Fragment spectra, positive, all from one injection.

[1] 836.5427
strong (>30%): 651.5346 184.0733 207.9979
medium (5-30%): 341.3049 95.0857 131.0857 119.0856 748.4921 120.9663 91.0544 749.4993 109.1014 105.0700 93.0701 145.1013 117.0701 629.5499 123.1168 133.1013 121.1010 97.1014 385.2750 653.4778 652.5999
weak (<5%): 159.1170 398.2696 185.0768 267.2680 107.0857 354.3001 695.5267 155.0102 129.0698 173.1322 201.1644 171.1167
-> Level 3: PS 40:6 | C46H78NO10P | [M+H]+. RT 33.9 min.
Peak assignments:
91.0544 C7H7+
93.0701 C7H9+
95.0857 C7H11+
97.1014 C7H13+
105.0700 C8H9+
107.0857 C8H11+
109.1014 C8H13+
117.0701 C9H9+
119.0856 C9H11+
121.1010 C9H13+
123.1168 C9H15+
131.0857 C10H11+
133.1013 C10H13+
145.1013 C11H13+
159.1170 C12H15+
267.2680 C18H35O+
341.3049 C21H41O3+
354.3001 C21H40NO3+
385.2750 C25H37O3+
398.2696 C25H36NO3+
629.5499 C41H73O4+
695.5267 C44H71O6+ loss of C2H8NO4P
748.4921 C42H71NO8P+ loss of C4H8O2

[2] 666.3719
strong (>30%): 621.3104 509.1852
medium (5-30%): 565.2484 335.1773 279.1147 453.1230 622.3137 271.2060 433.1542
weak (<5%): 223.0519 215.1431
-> Unknown. RT 33.5 min.

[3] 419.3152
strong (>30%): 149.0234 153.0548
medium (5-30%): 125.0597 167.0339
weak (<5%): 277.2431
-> Ion C26H43O4+, likely [M+H]+ of C26H42O4; structure open. RT 34.2 min.
Chance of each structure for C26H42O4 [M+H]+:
(4-formyl-2-methoxyphenyl) octadecanoate, CCCCCCCCCCCCCCCCCC(=O)Oc1ccc(C=O)cc1OC: 0.45
Diisononyl phthalate, CC(C)CCCCCCOC(=O)c1ccccc1C(=O)OCCCCCCC(C)C: 0.04
not listed: 0.51
Peak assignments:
125.0597 C7H9O2+
149.0234 C8H5O3+
153.0548 C8H9O3+
167.0339 C8H7O4+

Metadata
Source: Mus musculus
Mass spectrometer: LTQ Orbitrap Velos Pro
Preparation in this study: Lung homogenized in ammonium bicarbonate; MPLEx chloroform/methanol extraction, lipid (organic) phase analysed by LC-MS/MS on LTQ Orbitrap Velos Pro, positive mode.
Time: 1 days
Material: lung
Method: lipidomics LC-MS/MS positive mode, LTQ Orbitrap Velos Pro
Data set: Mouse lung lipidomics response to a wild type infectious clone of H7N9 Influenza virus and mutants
